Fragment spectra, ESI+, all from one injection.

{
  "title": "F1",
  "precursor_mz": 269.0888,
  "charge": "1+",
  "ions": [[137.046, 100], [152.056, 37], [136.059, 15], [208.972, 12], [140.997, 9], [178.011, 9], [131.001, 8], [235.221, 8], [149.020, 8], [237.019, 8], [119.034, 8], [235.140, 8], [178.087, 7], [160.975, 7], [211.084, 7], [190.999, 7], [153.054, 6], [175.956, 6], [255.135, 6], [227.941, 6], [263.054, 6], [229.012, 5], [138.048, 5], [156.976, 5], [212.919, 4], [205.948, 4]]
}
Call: C10H13N4O5+; most likely C10H12N4O5 as [M+H]+. No structure assigned. Likely class: Purine nucleosides. It comes off at 1.0 min.
Peak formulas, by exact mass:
m/z 136.059 C4H10NO4+
m/z 137.046 C5H5N4O+
m/z 149.020 C3H5N2O5+
m/z 152.056 C4H10NO5+
m/z 153.054 C8H9O3+
Chance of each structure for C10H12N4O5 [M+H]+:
26% Allopurinol riboside, OCC1OC(n2ncc3c(O)ncnc32)C(O)C1O
74% none of these

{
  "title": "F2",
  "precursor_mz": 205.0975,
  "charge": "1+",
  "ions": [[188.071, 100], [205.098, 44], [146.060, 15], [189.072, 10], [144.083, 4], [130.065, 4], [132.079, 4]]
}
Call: Putatively Tryptophan (C11H12N2O2, [M+H]+): NC(Cc1c[nH]c2ccccc12)C(=O)O The spectrum does not separate it from O=C(O)CNCc1c[nH]c2ccccc12. Class: Indoles and derivatives. It comes off at 1.9 min.
Peak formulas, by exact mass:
m/z 132.079 C9H10N+
m/z 146.060 C9H8NO+
m/z 188.071 C11H10NO2+
m/z 205.098 C11H13N2O2+ precursor

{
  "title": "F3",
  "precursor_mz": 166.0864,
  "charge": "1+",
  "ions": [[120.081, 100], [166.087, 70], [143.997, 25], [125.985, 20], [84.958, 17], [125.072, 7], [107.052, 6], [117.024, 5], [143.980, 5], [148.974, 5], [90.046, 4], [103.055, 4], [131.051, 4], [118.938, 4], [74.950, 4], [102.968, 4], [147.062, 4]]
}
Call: Phenylalanine, NC(Cc1ccccc1)C(=O)O; C9H11NO2, [M+H]+. No standard was run. Likely class: Carboxylic acids and derivatives. It comes off at 0.9 min.
Peak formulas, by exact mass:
m/z 103.055 C8H7+
m/z 120.081 C8H10N+ phenylalanine immonium
m/z 131.051 C9H7O+
m/z 166.087 C9H12NO2+ precursor
Chance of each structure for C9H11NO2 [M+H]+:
96% Phenylalanine, NC(Cc1ccccc1)C(=O)O
4% none of these

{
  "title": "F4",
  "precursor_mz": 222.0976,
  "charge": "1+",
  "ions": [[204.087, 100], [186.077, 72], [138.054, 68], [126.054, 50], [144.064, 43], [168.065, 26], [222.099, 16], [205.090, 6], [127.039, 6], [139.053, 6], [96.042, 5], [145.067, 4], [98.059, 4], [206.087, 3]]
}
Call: Neutral formula C8H15NO6 ([M+H]+); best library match N-acetylglucosamine, SMILES CC(O)=NC1C(O)OC(CO)C(O)C1O. Could also be N-Acetyl-D-Mannosamine (CC(O)=NC(C=O)C(O)C(O)C(O)CO). (Organic oxygen compounds > Organooxygen compounds). It comes off at 0.3 min.
Peak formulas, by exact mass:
m/z 98.059 C5H8NO+
m/z 126.054 C6H8NO2+
m/z 138.054 C7H8NO2+
m/z 144.064 C6H10NO3+
m/z 168.065 C8H10NO3+
m/z 186.077 C8H12NO4+
m/z 204.087 C8H14NO5+
m/z 222.099 C8H16NO6+ precursor

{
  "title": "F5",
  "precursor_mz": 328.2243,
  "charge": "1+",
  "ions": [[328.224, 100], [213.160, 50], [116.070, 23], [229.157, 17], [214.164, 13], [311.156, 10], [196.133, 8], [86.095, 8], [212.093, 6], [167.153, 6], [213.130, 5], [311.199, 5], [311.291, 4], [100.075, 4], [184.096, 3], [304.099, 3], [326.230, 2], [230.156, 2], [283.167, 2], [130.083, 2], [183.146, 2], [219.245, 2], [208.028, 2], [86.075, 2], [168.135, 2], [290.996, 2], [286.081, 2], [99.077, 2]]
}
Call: C16H30N3O4+; most likely C16H29N3O4 as [M+H]+. No structure assigned. Likely class: Carboxylic acids and derivatives. It comes off at 2.5 min.
Peak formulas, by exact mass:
m/z 100.075 C5H10NO+
m/z 116.070 C5H10NO2+
m/z 167.153 C10H19N2+
m/z 184.096 C9H14NO3+
m/z 196.133 C11H18NO2+
m/z 212.093 C10H14NO4+
m/z 213.160 C11H21N2O2+
m/z 230.156 C15H20NO+
m/z 283.167 C14H23N2O4+
m/z 311.199 C16H27N2O4+
m/z 328.224 C16H30N3O4+ precursor

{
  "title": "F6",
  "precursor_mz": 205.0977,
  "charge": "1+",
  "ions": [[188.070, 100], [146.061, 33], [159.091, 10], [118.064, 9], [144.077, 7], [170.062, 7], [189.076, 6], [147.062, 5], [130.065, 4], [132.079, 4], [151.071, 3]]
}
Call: Tentative: Tryptophan (C11H12N2O2, [M+H]+), NC(Cc1c[nH]c2ccccc12)C(=O)O, or a close isomer. The isomer O=C(O)CNCc1c[nH]c2ccccc12 fits about as well. Belongs to Organoheterocyclic compounds / Indoles and derivatives. It comes off at 1.8 min.
Peak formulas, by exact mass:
m/z 118.064 C8H8N+
m/z 130.065 C9H8N+
m/z 132.079 C9H10N+
m/z 146.061 C9H8NO+
m/z 159.091 C10H11N2+
m/z 188.070 C11H10NO2+

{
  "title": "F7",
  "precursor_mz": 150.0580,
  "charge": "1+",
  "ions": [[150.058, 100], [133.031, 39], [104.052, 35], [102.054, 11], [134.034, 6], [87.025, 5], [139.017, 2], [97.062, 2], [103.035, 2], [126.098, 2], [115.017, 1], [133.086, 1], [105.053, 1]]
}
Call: Methionine, CSCCC(N)C(=O)O; C5H11NO2S, [M+H]+. No standard was run. Likely class: Carboxylic acids and derivatives. It comes off at 0.3 min.
Peak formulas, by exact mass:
m/z 87.025 C4H7S+
m/z 102.054 C4H8NO2+
m/z 104.052 C4H10NS+
m/z 133.031 C5H9O2S+
m/z 150.058 C5H12NO2S+ precursor
Chance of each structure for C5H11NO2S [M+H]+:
90% Methionine, CSCCC(N)C(=O)O
10% none of these

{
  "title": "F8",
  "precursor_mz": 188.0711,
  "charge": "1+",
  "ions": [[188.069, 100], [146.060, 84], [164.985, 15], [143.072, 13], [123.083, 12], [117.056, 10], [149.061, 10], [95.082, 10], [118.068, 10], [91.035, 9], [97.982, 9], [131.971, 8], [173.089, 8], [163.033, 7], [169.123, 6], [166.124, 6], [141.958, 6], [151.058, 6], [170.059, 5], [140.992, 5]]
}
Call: The ion is C11H10NO2+. It comes off at 1.9 min.
Peak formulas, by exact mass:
m/z 146.060 C9H8NO+
m/z 170.059 C11H8NO+
m/z 188.069 C11H10NO2+ precursor

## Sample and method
Sample origin: Mus musculus
Mass spectrometer: maXis
Preparation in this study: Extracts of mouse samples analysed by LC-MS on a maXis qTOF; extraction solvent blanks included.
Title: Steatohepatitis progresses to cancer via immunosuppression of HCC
